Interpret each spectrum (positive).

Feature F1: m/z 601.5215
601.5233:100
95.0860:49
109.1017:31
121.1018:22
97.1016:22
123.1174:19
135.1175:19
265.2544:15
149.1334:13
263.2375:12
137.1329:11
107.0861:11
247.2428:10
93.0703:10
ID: Ion C39H69O4+, likely [M+H-H2O]+ of C39H70O5; structure open. Likely class: Glycerolipids. tR 15.6 min.
Peak formulas, by exact mass: 93.0703 = C7H9+; 95.0860 = C7H11+; 97.1016 = C7H13+; 107.0861 = C8H11+; 109.1017 = C8H13+; 121.1018 = C9H13+; 123.1174 = C9H15+; 135.1175 = C10H15+; 137.1329 = C10H17+; 149.1334 = C11H17+; 247.2428 = C18H31+; 263.2375 = C18H31O+; 265.2544 = C18H33O+; 601.5233 = C39H69O4+ (precursor)

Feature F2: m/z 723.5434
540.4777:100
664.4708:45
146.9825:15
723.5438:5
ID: [M+Na]+ of SM 34:2;O2, C39H77N2O6P. tR 16.5 min.
Peak formulas, by exact mass: 146.9825 = C2H5NaO4P+; 540.4777 = C34H63NNaO2+; 664.4708 = C36H68NNaO6P+ loss of C3H9N; 723.5438 = C39H77N2NaO6P+ (precursor)

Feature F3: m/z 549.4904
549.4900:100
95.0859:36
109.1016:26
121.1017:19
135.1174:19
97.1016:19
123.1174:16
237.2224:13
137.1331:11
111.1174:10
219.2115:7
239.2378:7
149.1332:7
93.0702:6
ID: Ion formula C35H65O4+; adduct and structure open. tR 15.0 min.
Peak formulas, by exact mass: 93.0702 = C7H9+; 95.0859 = C7H11+; 97.1016 = C7H13+; 109.1016 = C8H13+; 111.1174 = C8H15+; 121.1017 = C9H13+; 123.1174 = C9H15+; 135.1174 = C10H15+; 137.1331 = C10H17+; 149.1332 = C11H17+; 219.2115 = C16H27+; 237.2224 = C16H29O+; 239.2378 = C16H31O+; 549.4900 = C35H65O4+ (precursor)

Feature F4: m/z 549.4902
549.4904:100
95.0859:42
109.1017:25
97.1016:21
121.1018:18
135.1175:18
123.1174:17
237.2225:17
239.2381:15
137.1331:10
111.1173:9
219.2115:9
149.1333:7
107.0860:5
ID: Ion C35H65O4+, likely [M+H-H2O]+ of C35H66O5; structure open. tR 14.8 min.
Peak formulas, by exact mass: 95.0859 = C7H11+; 97.1016 = C7H13+; 107.0860 = C8H11+; 109.1017 = C8H13+; 111.1173 = C8H15+; 121.1018 = C9H13+; 123.1174 = C9H15+; 135.1175 = C10H15+; 137.1331 = C10H17+; 149.1333 = C11H17+; 219.2115 = C16H27+; 237.2225 = C16H29O+; 239.2381 = C16H31O+; 549.4904 = C35H65O4+ (precursor)

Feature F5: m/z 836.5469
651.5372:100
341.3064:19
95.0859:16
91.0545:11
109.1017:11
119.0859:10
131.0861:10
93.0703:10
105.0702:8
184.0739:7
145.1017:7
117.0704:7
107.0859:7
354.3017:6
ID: Lipid: PS 40:6 (C46H78NO10P, [M+H]+). tR 17.1 min.
Peak formulas, by exact mass: 91.0545 = C7H7+; 93.0703 = C7H9+; 95.0859 = C7H11+; 105.0702 = C8H9+; 107.0859 = C8H11+; 109.1017 = C8H13+; 117.0704 = C9H9+; 119.0859 = C9H11+; 131.0861 = C10H11+; 145.1017 = C11H13+; 341.3064 = C21H41O3+; 354.3017 = C21H40NO3+

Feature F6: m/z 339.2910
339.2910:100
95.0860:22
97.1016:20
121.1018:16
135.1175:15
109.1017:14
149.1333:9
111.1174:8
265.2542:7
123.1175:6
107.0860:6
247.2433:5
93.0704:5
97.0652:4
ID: Ion formula C21H39O3+; adduct and structure open. tR 15.9 min.
Peak formulas, by exact mass: 93.0704 = C7H9+; 95.0860 = C7H11+; 97.0652 = C6H9O+; 97.1016 = C7H13+; 107.0860 = C8H11+; 109.1017 = C8H13+; 111.1174 = C8H15+; 121.1018 = C9H13+; 123.1175 = C9H15+; 135.1175 = C10H15+; 149.1333 = C11H17+; 247.2433 = C18H31+ loss of C3H8O3; 265.2542 = C18H33O+ loss of C3H6O2; 339.2910 = C21H39O3+ (precursor)

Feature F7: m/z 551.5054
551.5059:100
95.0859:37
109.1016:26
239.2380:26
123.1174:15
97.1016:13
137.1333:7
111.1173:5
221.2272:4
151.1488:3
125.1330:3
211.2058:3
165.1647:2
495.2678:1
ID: Ion formula C35H67O4+; adduct and structure open. tR 16.8 min.
Peak formulas, by exact mass: 95.0859 = C7H11+; 97.1016 = C7H13+; 109.1016 = C8H13+; 111.1173 = C8H15+; 123.1174 = C9H15+; 125.1330 = C9H17+; 137.1333 = C10H17+; 151.1488 = C11H19+; 165.1647 = C12H21+; 211.2058 = C14H27O+; 221.2272 = C16H29+; 239.2380 = C16H31O+; 551.5059 = C35H67O4+ (precursor)

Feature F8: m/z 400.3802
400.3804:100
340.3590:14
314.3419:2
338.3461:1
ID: Ion formula C24H50NO3+; adduct and structure open. tR 14.9 min.
Peak formulas, by exact mass: 340.3590 = C22H46NO+ loss of C2H4O2; 400.3804 = C24H50NO3+ (precursor)

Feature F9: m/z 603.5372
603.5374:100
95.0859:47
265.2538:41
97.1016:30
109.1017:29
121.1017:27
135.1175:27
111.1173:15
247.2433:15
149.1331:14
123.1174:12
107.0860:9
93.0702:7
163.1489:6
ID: Ion C39H71O4+, likely [M+H-H2O]+ of C39H72O5; structure open. Likely class: Glycerolipids. tR 17.1 min.
Peak formulas, by exact mass: 93.0702 = C7H9+; 95.0859 = C7H11+; 97.1016 = C7H13+; 107.0860 = C8H11+; 109.1017 = C8H13+; 111.1173 = C8H15+; 121.1017 = C9H13+; 123.1174 = C9H15+; 135.1175 = C10H15+; 149.1331 = C11H17+; 163.1489 = C12H19+; 247.2433 = C18H31+; 265.2538 = C18H33O+; 603.5374 = C39H71O4+ (precursor)

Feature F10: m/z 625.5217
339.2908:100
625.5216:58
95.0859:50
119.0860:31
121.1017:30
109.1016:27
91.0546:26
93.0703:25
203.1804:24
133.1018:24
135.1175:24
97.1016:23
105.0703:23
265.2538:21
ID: Ion C41H69O4+, likely [M+H-H2O]+ of C41H70O5; structure open. Likely class: Glycerolipids. tR 15.4 min.
Peak formulas, by exact mass: 91.0546 = C7H7+; 93.0703 = C7H9+; 95.0859 = C7H11+; 97.1016 = C7H13+; 105.0703 = C8H9+; 109.1016 = C8H13+; 119.0860 = C9H11+; 121.1017 = C9H13+; 133.1018 = C10H13+; 135.1175 = C10H15+; 203.1804 = C15H23+; 265.2538 = C18H33O+; 339.2908 = C21H39O3+; 625.5216 = C41H69O4+ (precursor)

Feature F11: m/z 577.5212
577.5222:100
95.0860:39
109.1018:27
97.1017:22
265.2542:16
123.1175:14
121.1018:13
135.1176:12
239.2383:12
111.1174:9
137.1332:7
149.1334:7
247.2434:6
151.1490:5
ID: Ion formula C37H69O4+; adduct and structure open. Likely class: Glycerolipids. tR 17.2 min.
Peak formulas, by exact mass: 95.0860 = C7H11+; 97.1017 = C7H13+; 109.1018 = C8H13+; 111.1174 = C8H15+; 121.1018 = C9H13+; 123.1175 = C9H15+; 135.1176 = C10H15+; 137.1332 = C10H17+; 149.1334 = C11H17+; 151.1490 = C11H19+; 239.2383 = C16H31O+; 247.2434 = C18H31+; 265.2542 = C18H33O+; 577.5222 = C37H69O4+ (precursor)

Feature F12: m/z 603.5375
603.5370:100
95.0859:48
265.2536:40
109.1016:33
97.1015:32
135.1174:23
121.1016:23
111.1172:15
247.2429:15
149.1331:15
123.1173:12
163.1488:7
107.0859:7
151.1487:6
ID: Ion C39H71O4+, likely [M+H-H2O]+ of C39H72O5; structure open. Likely class: Glycerolipids. tR 16.9 min.
Peak formulas, by exact mass: 95.0859 = C7H11+; 97.1015 = C7H13+; 107.0859 = C8H11+; 109.1016 = C8H13+; 111.1172 = C8H15+; 121.1016 = C9H13+; 123.1173 = C9H15+; 135.1174 = C10H15+; 149.1331 = C11H17+; 151.1487 = C11H19+; 163.1488 = C12H19+; 247.2429 = C18H31+; 265.2536 = C18H33O+; 603.5370 = C39H71O4+ (precursor)

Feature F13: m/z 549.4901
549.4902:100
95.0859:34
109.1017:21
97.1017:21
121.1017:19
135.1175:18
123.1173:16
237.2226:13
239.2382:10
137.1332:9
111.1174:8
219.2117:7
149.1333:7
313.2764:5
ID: Ion formula C35H65O4+; adduct and structure open. Likely class: Glycerolipids. tR 15.2 min.
Peak formulas, by exact mass: 95.0859 = C7H11+; 97.1017 = C7H13+; 109.1017 = C8H13+; 111.1174 = C8H15+; 121.1017 = C9H13+; 123.1173 = C9H15+; 135.1175 = C10H15+; 137.1332 = C10H17+; 149.1333 = C11H17+; 219.2117 = C16H27+; 237.2226 = C16H29O+; 239.2382 = C16H31O+; 549.4902 = C35H65O4+ (precursor)

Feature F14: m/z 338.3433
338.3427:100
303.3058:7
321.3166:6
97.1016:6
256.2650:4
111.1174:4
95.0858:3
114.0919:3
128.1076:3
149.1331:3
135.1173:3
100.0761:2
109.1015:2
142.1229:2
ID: Ion C22H44NO+, likely [M+H]+ of C22H43NO; structure open. Likely class: Fatty Acyls. tR 14.9 min.
Peak formulas, by exact mass: 95.0858 = C7H11+; 97.1016 = C7H13+; 100.0761 = C5H10NO+; 109.1015 = C8H13+; 111.1174 = C8H15+; 114.0919 = C6H12NO+; 128.1076 = C7H14NO+; 135.1173 = C10H15+; 142.1229 = C8H16NO+; 149.1331 = C11H17+; 256.2650 = C16H34NO+ loss of C6H10; 303.3058 = C22H39+ loss of H2O + NH3; 321.3166 = C22H41O+ loss of NH3; 338.3427 = C22H44NO+ (precursor)

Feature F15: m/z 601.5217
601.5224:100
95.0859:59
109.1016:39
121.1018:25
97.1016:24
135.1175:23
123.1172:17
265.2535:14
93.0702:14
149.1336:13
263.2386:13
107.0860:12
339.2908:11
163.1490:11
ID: Ion C39H69O4+, likely [M+H-H2O]+ of C39H70O5; structure open. Likely class: Glycerolipids. tR 15.8 min.
Peak formulas, by exact mass: 93.0702 = C7H9+; 95.0859 = C7H11+; 97.1016 = C7H13+; 107.0860 = C8H11+; 109.1016 = C8H13+; 121.1018 = C9H13+; 123.1172 = C9H15+; 135.1175 = C10H15+; 149.1336 = C11H17+; 163.1490 = C12H19+; 263.2386 = C18H31O+; 265.2535 = C18H33O+; 339.2908 = C21H39O3+; 601.5224 = C39H69O4+ (precursor)

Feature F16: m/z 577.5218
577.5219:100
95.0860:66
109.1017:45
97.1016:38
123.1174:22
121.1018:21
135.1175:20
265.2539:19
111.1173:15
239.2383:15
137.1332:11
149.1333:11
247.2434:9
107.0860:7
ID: Ion formula C37H69O4+; adduct and structure open. tR 17.3 min.
Peak formulas, by exact mass: 95.0860 = C7H11+; 97.1016 = C7H13+; 107.0860 = C8H11+; 109.1017 = C8H13+; 111.1173 = C8H15+; 121.1018 = C9H13+; 123.1174 = C9H15+; 135.1175 = C10H15+; 137.1332 = C10H17+; 149.1333 = C11H17+; 239.2383 = C16H31O+; 247.2434 = C18H31+; 265.2539 = C18H33O+; 577.5219 = C37H69O4+ (precursor)

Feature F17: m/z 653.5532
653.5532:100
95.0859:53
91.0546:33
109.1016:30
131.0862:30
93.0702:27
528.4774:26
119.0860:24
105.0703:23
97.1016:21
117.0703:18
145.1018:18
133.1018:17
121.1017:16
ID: Ion formula C43H73O4+; adduct and structure open. Likely class: Glycerolipids. tR 17.4 min.
Peak formulas, by exact mass: 91.0546 = C7H7+; 93.0702 = C7H9+; 95.0859 = C7H11+; 97.1016 = C7H13+; 105.0703 = C8H9+; 109.1016 = C8H13+; 117.0703 = C9H9+; 119.0860 = C9H11+; 121.1017 = C9H13+; 131.0862 = C10H11+; 133.1018 = C10H13+; 145.1018 = C11H13+; 653.5532 = C43H73O4+ (precursor)

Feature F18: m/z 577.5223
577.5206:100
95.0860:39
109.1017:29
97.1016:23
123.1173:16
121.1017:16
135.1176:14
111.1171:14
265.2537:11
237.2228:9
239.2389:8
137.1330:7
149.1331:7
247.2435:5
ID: Ion formula C37H69O4+; adduct and structure open. Likely class: Glycerolipids. tR 15.5 min.
Peak formulas, by exact mass: 95.0860 = C7H11+; 97.1016 = C7H13+; 109.1017 = C8H13+; 111.1171 = C8H15+; 121.1017 = C9H13+; 123.1173 = C9H15+; 135.1176 = C10H15+; 137.1330 = C10H17+; 149.1331 = C11H17+; 237.2228 = C16H29O+; 239.2389 = C16H31O+; 247.2435 = C18H31+; 265.2537 = C18H33O+; 577.5206 = C37H69O4+ (precursor)

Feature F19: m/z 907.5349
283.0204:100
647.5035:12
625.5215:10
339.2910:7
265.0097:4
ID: Ion C47H81NaO13P+, likely [M+Na]+ of C47H81O13P; structure open. Likely class: Glycerophospholipids. tR 15.5 min.
Peak formulas, by exact mass: 265.0097 = C6H11NaO8P+; 283.0204 = C6H13NaO9P+; 339.2910 = C21H39O3+

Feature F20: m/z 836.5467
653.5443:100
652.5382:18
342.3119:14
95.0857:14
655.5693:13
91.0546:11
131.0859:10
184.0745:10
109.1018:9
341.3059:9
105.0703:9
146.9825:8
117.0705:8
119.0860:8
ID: Ion C46H79NO10P+, likely [M+H]+ of C46H78NO10P; structure open. Likely class: Glycerophospholipids. tR 17.0 min.
Peak formulas, by exact mass: 91.0546 = C7H7+; 95.0857 = C7H11+; 105.0703 = C8H9+; 109.1018 = C8H13+; 117.0705 = C9H9+; 119.0860 = C9H11+; 131.0859 = C10H11+; 184.0745 = C5H15NO4P+; 341.3059 = C21H41O3+; 655.5693 = C43H75O4+

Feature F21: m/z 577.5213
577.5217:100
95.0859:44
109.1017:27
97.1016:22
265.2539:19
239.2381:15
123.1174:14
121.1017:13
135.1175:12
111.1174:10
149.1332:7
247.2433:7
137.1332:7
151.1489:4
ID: Ion formula C37H69O4+; adduct and structure open. Likely class: Glycerolipids. tR 16.9 min.
Peak formulas, by exact mass: 95.0859 = C7H11+; 97.1016 = C7H13+; 109.1017 = C8H13+; 111.1174 = C8H15+; 121.1017 = C9H13+; 123.1174 = C9H15+; 135.1175 = C10H15+; 137.1332 = C10H17+; 149.1332 = C11H17+; 151.1489 = C11H19+; 239.2381 = C16H31O+; 247.2433 = C18H31+; 265.2539 = C18H33O+; 577.5217 = C37H69O4+ (precursor)

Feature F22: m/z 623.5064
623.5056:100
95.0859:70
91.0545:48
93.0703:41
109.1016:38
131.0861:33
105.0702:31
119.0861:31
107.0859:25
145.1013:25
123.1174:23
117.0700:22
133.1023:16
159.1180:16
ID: Ion C41H67O4+, likely [M+H-H2O]+ of C41H68O5; structure open. Likely class: Glycerolipids. tR 14.8 min.
Peak formulas, by exact mass: 91.0545 = C7H7+; 93.0703 = C7H9+; 95.0859 = C7H11+; 105.0702 = C8H9+; 107.0859 = C8H11+; 109.1016 = C8H13+; 117.0700 = C9H9+; 119.0861 = C9H11+; 123.1174 = C9H15+; 131.0861 = C10H11+; 133.1023 = C10H13+; 145.1013 = C11H13+; 159.1180 = C12H15+; 623.5056 = C41H67O4+ (precursor)

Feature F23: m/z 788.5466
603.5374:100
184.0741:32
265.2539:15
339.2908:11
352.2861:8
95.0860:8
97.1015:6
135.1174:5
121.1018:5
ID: Level 3: PS 36:2 | C42H78NO10P | [M+H]+. Only the total of carbons and double bonds is known. tR 17.3 min.
Peak formulas, by exact mass: 95.0860 = C7H11+; 97.1015 = C7H13+; 121.1018 = C9H13+; 135.1174 = C10H15+; 265.2539 = C18H33O+; 339.2908 = C21H39O3+; 352.2861 = C21H38NO3+; 603.5374 = C39H71O4+

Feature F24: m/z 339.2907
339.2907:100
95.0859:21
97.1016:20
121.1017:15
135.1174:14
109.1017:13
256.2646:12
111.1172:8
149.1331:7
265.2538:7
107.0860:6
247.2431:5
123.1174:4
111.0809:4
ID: Ion formula C21H39O3+; adduct and structure open. tR 15.7 min.
Peak formulas, by exact mass: 95.0859 = C7H11+; 97.1016 = C7H13+; 107.0860 = C8H11+; 109.1017 = C8H13+; 111.0809 = C7H11O+; 111.1172 = C8H15+; 121.1017 = C9H13+; 123.1174 = C9H15+; 135.1174 = C10H15+; 149.1331 = C11H17+; 247.2431 = C18H31+ loss of C3H8O3; 265.2538 = C18H33O+ loss of C3H6O2; 339.2907 = C21H39O3+ (precursor)

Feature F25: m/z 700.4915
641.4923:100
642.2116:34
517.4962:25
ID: Ion formula C36H72NNaO8P+; adduct and structure open. Likely class: Glycerophospholipids. tR 16.1 min.
Peak formulas, by exact mass: 517.4962 = C33H66NaO2+; 641.4923 = C35H71NaO6P+ loss of CHNO2

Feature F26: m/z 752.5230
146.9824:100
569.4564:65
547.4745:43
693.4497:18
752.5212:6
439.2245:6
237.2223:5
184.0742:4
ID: Ion C40H76NNaO8P+, likely [M+Na]+ of C40H76NO8P; structure open. Likely class: Glycerophospholipids. tR 16.9 min.
Peak formulas, by exact mass: 146.9824 = C2H5NaO4P+; 237.2223 = C16H29O+; 439.2245 = C21H37NaO6P+; 547.4745 = C35H63O4+; 693.4497 = C37H67NaO8P+ loss of C3H9N; 752.5212 = C40H76NNaO8P+ (precursor)

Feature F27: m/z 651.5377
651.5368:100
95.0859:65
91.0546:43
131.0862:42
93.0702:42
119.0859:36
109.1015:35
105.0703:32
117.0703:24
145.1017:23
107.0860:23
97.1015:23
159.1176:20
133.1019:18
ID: Ion C43H71O4+, likely [M+H-H2O]+ of C43H72O5; structure open. Likely class: Glycerolipids. tR 16.9 min.
Peak formulas, by exact mass: 91.0546 = C7H7+; 93.0702 = C7H9+; 95.0859 = C7H11+; 97.1015 = C7H13+; 105.0703 = C8H9+; 107.0860 = C8H11+; 109.1015 = C8H13+; 117.0703 = C9H9+; 119.0859 = C9H11+; 131.0862 = C10H11+; 133.1019 = C10H13+; 145.1017 = C11H13+; 159.1176 = C12H15+; 651.5368 = C43H71O4+ (precursor)

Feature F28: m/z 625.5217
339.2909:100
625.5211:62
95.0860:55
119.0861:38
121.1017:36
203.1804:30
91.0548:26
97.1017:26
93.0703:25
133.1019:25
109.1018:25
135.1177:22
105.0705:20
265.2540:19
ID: Ion C41H69O4+, likely [M+H-H2O]+ of C41H70O5; structure open. tR 15.6 min.
Peak formulas, by exact mass: 91.0548 = C7H7+; 93.0703 = C7H9+; 95.0860 = C7H11+; 97.1017 = C7H13+; 105.0705 = C8H9+; 109.1018 = C8H13+; 119.0861 = C9H11+; 121.1017 = C9H13+; 133.1019 = C10H13+; 135.1177 = C10H15+; 203.1804 = C15H23+; 265.2540 = C18H33O+; 339.2909 = C21H39O3+; 625.5211 = C41H69O4+ (precursor)

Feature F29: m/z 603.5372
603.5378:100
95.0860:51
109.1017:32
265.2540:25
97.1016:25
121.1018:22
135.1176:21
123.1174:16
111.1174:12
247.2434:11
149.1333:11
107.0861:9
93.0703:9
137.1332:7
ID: Ion formula C39H71O4+; adduct and structure open. Likely class: Glycerolipids. tR 17.4 min.
Peak formulas, by exact mass: 93.0703 = C7H9+; 95.0860 = C7H11+; 97.1016 = C7H13+; 107.0861 = C8H11+; 109.1017 = C8H13+; 111.1174 = C8H15+; 121.1018 = C9H13+; 123.1174 = C9H15+; 135.1176 = C10H15+; 137.1332 = C10H17+; 149.1333 = C11H17+; 247.2434 = C18H31+; 265.2540 = C18H33O+; 603.5378 = C39H71O4+ (precursor)

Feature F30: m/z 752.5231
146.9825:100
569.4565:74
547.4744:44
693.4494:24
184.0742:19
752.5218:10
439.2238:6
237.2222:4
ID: Ion C40H76NNaO8P+, likely [M+Na]+ of C40H76NO8P; structure open. Likely class: Glycerophospholipids. tR 16.7 min.
Peak formulas, by exact mass: 146.9825 = C2H5NaO4P+; 237.2222 = C16H29O+; 439.2238 = C21H37NaO6P+; 547.4744 = C35H63O4+; 693.4494 = C37H67NaO8P+ loss of C3H9N; 752.5218 = C40H76NNaO8P+ (precursor)

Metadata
Organism or sample type: Homo sapiens
MS platform: LTQ Orbitrap Velos
Strain: HEK293T
Time: 48 h
Material: cells
Treatment: GFP plasmid
Project: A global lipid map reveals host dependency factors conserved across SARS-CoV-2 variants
